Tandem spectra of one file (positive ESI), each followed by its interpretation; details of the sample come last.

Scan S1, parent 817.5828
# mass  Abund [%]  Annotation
101.0587  4
187.1577  4
195.0997  6
213.1633  5  C16H21+
215.1781  6  C16H23+
241.2031  6
247.1621  4
253.1997  4
311.1380  5
332.1756  5
337.2567  4
355.2098  7  C19H31O6+
355.2633  100  C24H35O2+
356.2700  34  C24H36O2+•
373.2694  43
374.2817  18  C24H38O3+•
391.2832  17  C24H39O4+
392.2795  5
411.2064  6
418.4430  5
539.4025  4
567.2611  7
577.3478  5
622.0409  4
658.0053  5
792.0115  6
799.5833  6
817.5884  8  C48H81O10+ (precursor)
ID: Ion formula C48H81O10+; adduct and structure open. Likely class: Steroids and steroid derivatives. Retention 237 s.
Chance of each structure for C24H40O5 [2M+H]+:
- cholic acid, CC(CCC(=O)O)C1CCC2C3C(O)CC4CC(O)CCC4(C)C3CC(O)C12C, p=30%
- something else, p=70%

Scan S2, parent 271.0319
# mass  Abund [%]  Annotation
92.0491  13  C6H6N+
108.0441  16  C6H6NO+
116.0274  5  C3H6N3S+
156.0108  100  C6H6NO2S+
157.0132  8
271.0313  48  C9H11N4O2S2+ (precursor)
ID: Putatively sulfamethizole (C9H10N4O2S2, [M+H]+): Cc1nnc(NS(=O)(=O)c2ccc(N)cc2)s1. Retention 134 s.

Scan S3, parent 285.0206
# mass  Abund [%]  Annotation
92.0475  23
108.0444  29  C6H6NO+
115.0745  4
156.0113  100  C6H6NO2S+
157.0154  6
158.0027  3
166.0847  3
269.1730  5
285.0208  66  C10H10ClN4O2S+ (precursor)
ID: Level 3: C10H9ClN4O2S | [M+H]+ | Sulfachloropyridazine or isomer | Nc1ccc(S(=O)(=O)Nc2ccc(Cl)nn2)cc1 Could also be Sulfaclozine (Nc1ccc(S(=O)(=O)Nc2cncc(Cl)n2)cc1). Class: Benzenoids / Benzene and substituted derivatives. Retention 154 s.

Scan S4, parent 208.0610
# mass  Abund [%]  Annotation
84.9538  9
97.9935  10
111.0442  10  C6H7O2+ (loss of C4H3NO2)
116.0492  12  C8H6N+ (loss of C2H4O4)
124.0876  8
134.0599  6  C8H8NO+ (loss of C2H2O3)
143.9949  8
144.0422  13
150.0719  9
158.9673  8
161.1323  6
162.0549  100  C9H8NO2+ (loss of CH2O2)
165.1149  8
182.9168  8
184.0952  7
190.0474  28
191.0438  6
193.1290  23
198.0118  9
208.0643  16
ID: Ion formula C10H10NO4+; adduct and structure open. Retention 92 s.

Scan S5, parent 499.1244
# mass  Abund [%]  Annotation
135.0451  6
137.0566  6
139.0556  6
163.0391  100  C9H7O3+
164.0380  7
165.0536  7  C9H9O3+
198.1074  6
256.0637  7
262.1297  7
287.1333  7
294.1788  7
299.1084  6
311.0889  6
317.9415  8
319.0811  34  C16H15O7+
320.0838  7
331.1943  7
334.2081  6
341.2480  6
360.6970  7
364.1661  6
370.2604  7
373.0884  7
417.9549  8
475.5523  7
488.1373  8
490.5697  6
497.2216  6
ID: Ion formula C25H23O11+; adduct and structure open. Retention 177 s.

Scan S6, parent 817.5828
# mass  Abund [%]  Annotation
213.1640  4
245.1533  4
337.2528  4
355.2634  100  C24H35O2+
356.2668  25
357.2692  3
373.2740  69  C24H37O3+
374.2775  18
391.2846  6  C24H39O4+
799.5718  10  C48H79O9+ (loss of H2O)
800.5760  6
817.5832  31  C48H81O10+ (precursor)
ID: Ion formula C48H81O10+; adduct and structure open. Retention 272 s.

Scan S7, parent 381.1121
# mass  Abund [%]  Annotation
122.0947  36  C6H13NNa+
135.9362  3
140.1047  4
202.0505  100
203.0495  4
204.0478  5
220.0644  36  C8H14NO4S+
221.0744  3
243.0768  3
270.1437  3
331.2173  5
338.0678  4
381.1119  3  C12H26N2NaO6S2+ (precursor)
ID: Ion formula C12H26N2NaO6S2+; adduct and structure open. Likely class: Organic sulfuric acids and derivatives. Retention 50 s.

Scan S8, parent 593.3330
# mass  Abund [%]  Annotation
77.0680  4
94.9386  4
124.0756  21  C7H10NO+
136.0752  4  C8H10NO+
136.1124  5  C9H14N+
138.0957  11
172.0050  4
180.0629  5
180.1012  100  C10H14NO2+
181.1077  15
182.1079  6
225.1327  6  C9H21O6+
299.1354  4  C12H19N4O5+
303.1262  8
303.1696  88  C17H23N2O3+
304.1728  19
343.1649  81  C19H23N2O4+
344.1700  38
345.1681  9
368.8025  4
423.1791  4  C25H27O6+
466.2425  4
467.2415  6  C28H35O6+
468.2425  12  C30H32N2O3+•
469.2502  14  C30H33N2O3+
590.3150  5
591.3195  37
593.3382  31  C33H45N4O6+ (precursor)
ID: C33H45N4O6+; most likely C33H44N4O6 as [M+H]+. No structure assigned. Likely class: Tetrapyrroles and derivatives. Retention 276 s.
Chance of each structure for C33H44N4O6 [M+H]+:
- Urobilinogen, CCC1=C(C)C(Cc2[nH]c(Cc3[nH]c(CC4NC(=O)C(C)=C4CC)c(C)c3CCC(=O)O)c(CCC(=O)O)c2C)NC1=O, p=47%
- CCC1=C(C)C(Cc2[nH]c(Cc3[nH]c(CC4NC(=O)C(CC)=C4C)c(C)c3CCC(=O)O)c(CCC(=O)O)c2C)NC1=O, p=14%
- something else, p=39%

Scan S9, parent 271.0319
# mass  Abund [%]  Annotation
92.0490  11  C6H6N+
108.0442  14  C6H6NO+
116.0269  6  C3H6N3S+
156.0112  100  C6H6NO2S+
157.0147  8
271.0317  49  C9H11N4O2S2+ (precursor)
ID: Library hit: sulfamethizole; C9H10N4O2S2; [M+H]+; Cc1nnc(NS(=O)(=O)c2ccc(N)cc2)s1. Retention 135 s.

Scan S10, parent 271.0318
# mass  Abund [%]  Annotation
92.0491  12  C6H6N+
108.0444  14  C6H6NO+
116.0297  4
156.0113  100  C6H6NO2S+
157.0140  7
158.0061  4
271.0319  60  C9H11N4O2S2+ (precursor)
ID: [M+H]+ of sulfamethizole (C9H10N4O2S2); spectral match. Cc1nnc(NS(=O)(=O)c2ccc(N)cc2)s1. Class: Benzenoids > Benzene and substituted derivatives. Retention 136 s.

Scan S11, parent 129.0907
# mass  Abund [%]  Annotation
81.0693  1  C6H9+ (loss of CH4O2)
83.0849  6  C6H11+ (loss of CH2O2)
84.0862  2
88.9535  1
91.0483  1
92.0586  1
93.0695  17  C7H9+ (loss of 2 H2O)
94.0705  2
111.0805  10  C7H11O+ (loss of H2O)
111.1166  1
114.0258  1
119.0095  1
129.0907  100  C7H13O2+ (precursor)
ID: C7H13O2+; most likely C7H12O2 as [M+H]+. No structure assigned. Retention 195 s.
Chance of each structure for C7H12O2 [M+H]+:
- Cyclohexanecarboxylic acid, O=C(O)C1CCCCC1, p=16%
- Heptan-2,5-dione, CCC(=O)CCC(C)=O, p=3%
- something else, p=81%

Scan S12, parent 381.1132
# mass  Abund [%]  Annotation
83.0843  6
119.9719  9
122.0940  44  C6H13NNa+
167.0964  3
173.0114  5
180.0658  3
188.9987  6
194.0111  5  C5H8NO5S+
197.0705  4
201.8608  4
202.0136  7
202.0504  100
203.0530  5
220.0605  47  C6H15NNaO4S+
231.9760  3
252.9343  3
253.0650  3
261.2411  6
276.0753  4
281.9824  3
298.0262  4
331.2081  9
332.0490  3
349.2213  5
356.0868  4
379.1259  4
381.1161  7  C12H26N2NaO6S2+ (precursor)
ID: Ion formula C12H26N2NaO6S2+; adduct and structure open. Likely class: Organic sulfuric acids and derivatives. Retention 48 s.

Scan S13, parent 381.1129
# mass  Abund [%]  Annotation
95.0592  3
119.9701  10
122.0934  67  C6H13NNa+
123.0965  4
140.1064  13  C8H14NO+
201.0603  3
202.0505  100
203.0559  10
204.0395  5
204.0573  4
220.0600  43
222.0600  3
243.0732  4
331.2154  6
332.2218  5
363.1521  4
379.0783  3
ID: Ion formula C12H26N2NaO6S2+; adduct and structure open. Likely class: Organic sulfuric acids and derivatives. Retention 51 s.

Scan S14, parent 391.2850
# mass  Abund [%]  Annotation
95.0859  5  C7H11+
105.0695  5  C8H9+
119.0857  9  C9H11+
133.1013  13  C10H13+
135.1168  8  C10H15+
145.1014  6  C11H13+
146.1057  5
147.1158  6  C11H15+
159.1162  8  C12H15+
161.1332  27  C12H17+
162.1374  6
175.1485  9  C13H19+
185.1355  6
193.1207  8
195.1377  6  C12H19O2+
199.1486  5  C15H19+
207.1372  12  C13H19O2+
211.1465  7
213.1658  7
247.1718  6
337.2511  20  C24H33O+ (loss of 3 H2O)
338.2564  10
355.2633  100  C24H35O2+ (loss of 2 H2O)
356.2695  29
357.2686  5
373.2735  68  C24H37O3+ (loss of H2O)
374.2764  15
391.2821  9  C24H39O4+ (precursor)
ID: Ion formula C24H39O4+; adduct and structure open. Likely class: Steroids and steroid derivatives. Retention 250 s.

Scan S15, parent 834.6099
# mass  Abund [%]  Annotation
337.2523  4
355.2632  90  C24H35O2+
356.2665  24
373.2738  48  C24H37O3+
374.2775  13
391.2838  4  C24H39O4+
426.3215  34  C24H44NO5+
427.3244  9
431.2772  100  C26H39O5+
432.2806  13
447.2401  3
449.2864  6
465.2516  7
632.4128  7  C36H58NO8+
632.9141  5
817.5827  17  C48H81O10+ (loss of NH3)
818.5861  8
ID: Ion formula C48H84NO10+; adduct and structure open. Retention 273 s.

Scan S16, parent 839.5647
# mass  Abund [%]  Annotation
355.2635  13  C24H35O2+
356.2664  9
373.2733  5  C24H37O3+
374.2778  4
427.3255  3
431.2772  100
432.2806  24
433.2825  4
449.2877  7
465.2524  4
632.4149  5
839.5654  23  C48H80NaO10+ (precursor)
ID: Ion formula C48H80NaO10+; adduct and structure open. Likely class: Steroids and steroid derivatives. Retention 272 s.

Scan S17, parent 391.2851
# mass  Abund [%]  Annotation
133.1018  3  C10H13+
145.1005  6  C11H13+
147.1154  7
159.1160  4  C12H15+
161.1322  5  C12H17+
199.1489  4
207.1376  3  C13H19O2+
213.1630  12  C16H21+
241.1947  4  C18H25+
247.1723  3
261.1863  3
337.2516  7  C24H33O+ (loss of 3 H2O)
355.2632  100  C24H35O2+ (loss of 2 H2O)
356.2664  25
373.2748  20  C24H37O3+ (loss of H2O)
374.2732  5
391.2841  5  C24H39O4+ (precursor)
ID: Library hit: cholic acid; C24H40O5; [M+H-H2O]+; CC(CCC(=O)O)C1CCC2C3C(O)CC4CC(O)CCC4(C)C3CC(O)C12C. Ambiguous: CC(CCC(=O)O)C1CCC2(O)C3C(O)CC4CC(O)CCC4(C)C3CCC12C fits too. Retention 272 s.

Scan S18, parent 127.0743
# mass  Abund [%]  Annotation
81.0705  43  C6H9+ (loss of CH2O2)
84.9592  65
86.9579  13
109.0637  81  C7H9O+ (loss of H2O)
114.0732  18
127.0759  100  C7H11O2+ (precursor)
ID: Ion formula C7H11O2+; adduct and structure open. Retention 54 s.

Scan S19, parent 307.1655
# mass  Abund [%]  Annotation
86.0801  4
97.0993  3
124.0746  8  C7H10NO+
126.0915  9  C7H12NO+
136.0749  17  C8H10NO+
138.0914  35  C8H12NO+
139.0823  3
143.0814  5  C6H11N2O2+
150.0578  3
152.0655  6
153.0718  6
162.0548  4  C9H8NO2+
164.0703  100  C9H10NO2+
165.0681  7
168.0795  3
170.0839  7
182.0287  4
182.0810  40  C9H12NO3+
182.1124  4
184.0986  4
200.0240  4
253.1664  5
253.9395  3
279.0875  4
289.1533  13  C16H21N2O3+ (loss of H2O)
290.1558  6
300.1914  4
307.1654  21  C16H23N2O4+ (precursor)
ID: Ion formula C16H23N2O4+; adduct and structure open. Retention 171 s.

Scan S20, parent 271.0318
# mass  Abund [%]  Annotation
92.0495  13  C6H6N+
108.0429  10  C4H4N4+•
156.0113  100  C6H6NO2S+
157.0125  7
269.1753  6
271.0320  43  C9H11N4O2S2+ (precursor)
ID: [M+H]+, C9H10N4O2S2, n1nc(C)sc1NS(=O)(=O)c1ccc(N)cc1, sulfamethizole [level 2]. Retention 132 s.

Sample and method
Species: Homo sapiens
Acquired on: impact
Time: day 24
Material: feces
Method: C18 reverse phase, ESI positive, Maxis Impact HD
Clinical group: healthy
Extract: ethanol-water (9:1)
Study: Malawi Legume Study
Keywords: Stool, metabolomics
MassIVE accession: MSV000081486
